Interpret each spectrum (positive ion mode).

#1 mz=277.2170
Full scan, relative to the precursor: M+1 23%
m_z = 277.2173 abundance = 16.5 assignment = precursor, m_z = 235.1700 abundance = 8.7 assignment = C15H23O2+ (C3H6 lost), m_z = 149.1330 abundance = 34.4 assignment = C11H17+ (C7H12O2 lost), m_z = 149.0240 abundance = 53.2, m_z = 147.1178 abundance = 9.3 assignment = C11H15+ (C7H14O2 lost), m_z = 136.1204 abundance = 12.8, m_z = 135.1172 abundance = 100.0 assignment = C10H15+ (C8H14O2 lost), m_z = 133.1017 abundance = 16.5 assignment = C10H13+ (C8H16O2 lost), m_z = 122.1049 abundance = 13.1, m_z = 121.1016 abundance = 66.9 assignment = C9H13+ (C9H16O2 lost), m_z = 119.0864 abundance = 8.3 assignment = C9H11+ (C9H18O2 lost), m_z = 109.1018 abundance = 22.9 assignment = C8H13+ (C10H16O2 lost), m_z = 107.0857 abundance = 52.0 assignment = C8H11+ (C10H18O2 lost), m_z = 95.0859 abundance = 36.3 assignment = C7H11+ (C11H18O2 lost), m_z = 93.0701 abundance = 84.6 assignment = C7H9+ (C11H20O2 lost), m_z = 83.0858 abundance = 13.1 assignment = C6H11+ (C12H18O2 lost), m_z = 81.0698 abundance = 32.3 assignment = C6H9+ (C12H20O2 lost), m_z = 79.0543 abundance = 39.2 assignment = C6H7+ (C12H22O2 lost), m_z = 69.0703 abundance = 14.3 assignment = C5H9+, m_z = 67.0545 abundance = 35.9 assignment = C5H7+, m_z = 57.0702 abundance = 13.0 assignment = C4H9+, m_z = 55.0546 abundance = 15.0 assignment = C4H7+
Interpretation: Composition C18H29O2+; not identified further. Likely class: Fatty Acyls. Observed at 6.1 min. CE 30.

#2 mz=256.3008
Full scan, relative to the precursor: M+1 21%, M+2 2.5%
m_z = 256.3001 abundance = 100.0 assignment = precursor, m_z = 123.1165 abundance = 0.6, m_z = 109.1011 abundance = 0.7, m_z = 102.0915 abundance = 1.0, m_z = 97.1012 abundance = 0.7 assignment = C7H13+ (C10H25N lost), m_z = 95.0855 abundance = 0.9, m_z = 88.0761 abundance = 1.5, m_z = 85.1014 abundance = 4.0 assignment = C6H13+ (C11H25N lost), m_z = 83.0855 abundance = 0.6 assignment = C6H11+ (C11H27N lost), m_z = 81.0701 abundance = 0.7, m_z = 71.0857 abundance = 6.5 assignment = C5H11+ (C12H27N lost), m_z = 69.0700 abundance = 0.8 assignment = C5H9+ (C12H29N lost), m_z = 57.0701 abundance = 9.2 assignment = C4H9+ (C13H29N lost)
Interpretation: Composition C17H38N+; not identified further. Likely class: Organonitrogen compounds. Observed at 6.0 min. CE 30.

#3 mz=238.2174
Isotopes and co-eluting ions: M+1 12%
m_z = 238.2173 abundance = 100.0 assignment = precursor, m_z = 126.0915 abundance = 10.9 assignment = C7H12NO+ (C8H16 lost), m_z = 89.0599 abundance = 3.4
Interpretation: Composition C15H28NO+; not identified further. Observed at 6.0 min. CE 30.

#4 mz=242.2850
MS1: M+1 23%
m_z = 242.2850 abundance = 98.4 assignment = precursor, m_z = 226.0818 abundance = 2.4, m_z = 109.1014 abundance = 2.2, m_z = 85.1015 abundance = 39.8 assignment = C6H13+ (C10H23N lost), m_z = 83.0858 abundance = 2.5, m_z = 81.0701 abundance = 2.6, m_z = 72.0886 abundance = 2.0, m_z = 71.0858 abundance = 62.8 assignment = C5H11+ (C11H25N lost), m_z = 69.0702 abundance = 2.9, m_z = 59.0493 abundance = 2.4, m_z = 57.0701 abundance = 100.0 assignment = C4H9+ (C12H27N lost)
Interpretation: Composition C16H36N+; not identified further. Likely class: Organonitrogen compounds. Observed at 6.0 min. CE 30.

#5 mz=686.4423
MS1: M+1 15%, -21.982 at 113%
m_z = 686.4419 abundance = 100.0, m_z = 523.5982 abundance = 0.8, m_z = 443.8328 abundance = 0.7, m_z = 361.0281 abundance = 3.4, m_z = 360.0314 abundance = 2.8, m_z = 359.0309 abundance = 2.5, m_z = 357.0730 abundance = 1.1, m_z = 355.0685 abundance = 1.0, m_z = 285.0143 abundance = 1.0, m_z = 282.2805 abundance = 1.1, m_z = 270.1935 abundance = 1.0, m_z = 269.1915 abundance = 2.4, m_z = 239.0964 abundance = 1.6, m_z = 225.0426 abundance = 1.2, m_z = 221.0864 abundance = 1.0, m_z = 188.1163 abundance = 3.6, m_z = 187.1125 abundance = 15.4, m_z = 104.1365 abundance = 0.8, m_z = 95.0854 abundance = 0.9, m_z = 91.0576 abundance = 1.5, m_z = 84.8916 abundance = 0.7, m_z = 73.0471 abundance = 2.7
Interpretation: No confident match or formula. Observed at 6.1 min. CE 30.

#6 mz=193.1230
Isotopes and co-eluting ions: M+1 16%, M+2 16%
m_z = 193.1228 abundance = 100.0 assignment = precursor, m_z = 175.1496 abundance = 8.3, m_z = 175.1140 abundance = 8.9, m_z = 167.0703 abundance = 10.6, m_z = 165.0917 abundance = 15.5 assignment = C10H13O2+ (C2H4 lost), m_z = 161.2027 abundance = 5.5, m_z = 147.0811 abundance = 20.2 assignment = C10H11O+ (C2H6O lost), m_z = 142.8381 abundance = 6.6, m_z = 135.0446 abundance = 31.1 assignment = C8H7O2+ (C4H10 lost), m_z = 133.0651 abundance = 7.0 assignment = C9H9O+ (C3H8O lost), m_z = 123.0814 abundance = 21.3 assignment = C8H11O+ (C4H6O lost), m_z = 119.0861 abundance = 8.5 assignment = C9H11+ (C3H6O2 lost), m_z = 114.8974 abundance = 6.6, m_z = 95.0854 abundance = 6.0 assignment = C7H11+ (C5H6O2 lost), m_z = 95.0495 abundance = 18.2 assignment = C6H7O+ (C6H10O lost), m_z = 71.0495 abundance = 36.8 assignment = C4H7O+ (C8H10O lost), m_z = 67.0364 abundance = 5.9, m_z = 58.9388 abundance = 5.8, m_z = 58.0654 abundance = 17.9
Interpretation: Likely formula C12H16O2 ([M+H]+, ion C12H17O2+). Observed at 6.1 min. CE 30.
Ranked candidates for C12H16O2 [M+H]+: 1-(4-ethoxyphenyl)-2-methylpropan-1-one, CCOc1ccc(C(=O)C(C)C)cc1 (16%) | 1-(4-ethoxyphenyl)butan-1-one, CCCC(=O)c1ccc(OCC)cc1 (10%) | not listed (74%)

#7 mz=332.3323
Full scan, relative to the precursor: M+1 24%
m_z = 332.3325 abundance = 100.0 assignment = precursor, m_z = 240.2699 abundance = 30.5 assignment = C16H34N+ (C7H8 lost), m_z = 92.0583 abundance = 2.4, m_z = 91.0545 abundance = 42.9 assignment = C7H7+, m_z = 58.0653 abundance = 10.3 assignment = C3H8N+
Interpretation: [M]+ of C23H42N: Benzyl-dimethyl-tetradecylammonium, CCCCCCCCCCCCCC[N+](C)(C)Cc1ccccc1, or an isomer much like it. Likely class: Benzene and substituted derivatives. Observed at 6.1 min. CE 30.
Ranked candidates for C23H42N [M]+: Benzyl-dimethyl-tetradecylammonium, CCCCCCCCCCCCCC[N+](C)(C)Cc1ccccc1 (97%) | not listed (3%)

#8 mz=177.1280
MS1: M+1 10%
m_z = 177.1279 abundance = 100.0 assignment = precursor, m_z = 161.0968 abundance = 15.4 assignment = C11H13O+ (CH4 lost), m_z = 159.1173 abundance = 3.1 assignment = C12H15+ (H2O lost), m_z = 149.1327 abundance = 10.7 assignment = C11H17+ (CO lost), m_z = 149.0966 abundance = 4.5 assignment = C10H13O+ (C2H4 lost), m_z = 147.0922 abundance = 3.6, m_z = 138.0997 abundance = 3.3, m_z = 137.0966 abundance = 34.7 assignment = C9H13O+ (C3H4 lost), m_z = 135.0804 abundance = 10.7 assignment = C9H11O+ (C3H6 lost), m_z = 133.1017 abundance = 4.9 assignment = C10H13+ (C2H4O lost), m_z = 121.1012 abundance = 3.3 assignment = C9H13+ (C3H4O lost), m_z = 119.0859 abundance = 31.2 assignment = C9H11+ (C3H6O lost), m_z = 105.0704 abundance = 2.7 assignment = C8H9+ (C4H8O lost), m_z = 91.0544 abundance = 3.3 assignment = C7H7+ (C5H10O lost), m_z = 88.0222 abundance = 2.3, m_z = 75.9462 abundance = 2.1
Interpretation: Composition C12H17O+; not identified further. Observed at 6.1 min. CE 30.

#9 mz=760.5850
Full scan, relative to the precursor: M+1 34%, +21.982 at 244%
m_z = 185.0771 abundance = 6.3, m_z = 184.0739 abundance = 100.0 assignment = C5H15NO4P+, m_z = 184.0523 abundance = 2.4, m_z = 125.0004 abundance = 2.8, m_z = 86.0968 abundance = 5.6 assignment = C5H12N+
Interpretation: Level 3: PC 34:1 | C42H82NO8P | [M+H]+. Only the total of carbons and double bonds is known. Observed at 6.2 min. CE 30.

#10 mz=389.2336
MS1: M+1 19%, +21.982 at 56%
m_z = 359.1745 abundance = 2.4, m_z = 269.1899 abundance = 4.1 assignment = C19H25O+ (C4H8O4 lost), m_z = 249.9286 abundance = 2.6, m_z = 199.1492 abundance = 3.0, m_z = 188.1161 abundance = 9.1, m_z = 187.1124 abundance = 100.0 assignment = C13H15O+, m_z = 81.0705 abundance = 3.7
Interpretation: Likely formula C23H32O5 ([M+H]+, ion C23H33O5+). Likely class: Prenol lipids. Observed at 6.0 min. CE 30.
Ranked candidates for C23H32O5 [M+H]+: CC(C)c1ccc2c(c1)C(=O)CC1C(C)(C(=O)OCC(O)CO)CCCC21C (in silico) (6%) | CC(C)c1ccc2c(c1)C(=O)CC1C(C)(C(=O)OC(CO)CO)CCCC21C (in silico) (4%) | not listed (90%)

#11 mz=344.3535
m_z = 344.3546 abundance = 69.4 assignment = precursor, m_z = 284.2685 abundance = 5.0, m_z = 283.2642 abundance = 44.8, m_z = 283.2248 abundance = 2.8, m_z = 264.2719 abundance = 3.4, m_z = 184.0743 abundance = 5.6, m_z = 106.0866 abundance = 42.5, m_z = 89.0791 abundance = 2.1, m_z = 88.0759 abundance = 100.0, m_z = 71.0859 abundance = 3.7, m_z = 70.0653 abundance = 11.7, m_z = 57.0702 abundance = 5.7 assignment = C4H9+
Interpretation: Composition C21H46NO2+; not identified further. Observed at 6.0 min. CE 30.

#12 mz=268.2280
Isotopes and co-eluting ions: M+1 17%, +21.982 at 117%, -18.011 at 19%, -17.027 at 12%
m_z = 150.0626 abundance = 29.1, m_z = 139.8195 abundance = 32.3, m_z = 136.0618 abundance = 29.6, m_z = 135.1172 abundance = 39.6 assignment = C10H15+ (C6H15NO2 lost), m_z = 117.9066 abundance = 25.3, m_z = 109.1013 abundance = 50.8 assignment = C8H13+ (C8H17NO2 lost), m_z = 107.0856 abundance = 31.5 assignment = C8H11+ (C8H19NO2 lost), m_z = 95.0859 abundance = 100.0 assignment = C7H11+ (C9H19NO2 lost), m_z = 93.0700 abundance = 30.2 assignment = C7H9+ (C9H21NO2 lost), m_z = 83.0857 abundance = 38.6 assignment = C6H11+ (C10H19NO2 lost), m_z = 81.0703 abundance = 90.7 assignment = C6H9+ (C10H21NO2 lost), m_z = 69.0702 abundance = 29.5 assignment = C5H9+ (C11H21NO2 lost), m_z = 67.0547 abundance = 66.3 assignment = C5H7+
Interpretation: Composition C16H30NO2+; not identified further. Observed at 5.9 min. CE 30.

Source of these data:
MS platform: Thermo Orbitrap Exploris 120
Sample metadata: group: thermophile; strain: isolate BR2; treatment: thermophilic isolate inoculated, 55 C for 48 hours; material: sterilized milk culture; method: positive ion mode; chromatography: Reversed phase; ACQUITY UPLC HSS T3 (150 x 2.1mm,1.8um)
Data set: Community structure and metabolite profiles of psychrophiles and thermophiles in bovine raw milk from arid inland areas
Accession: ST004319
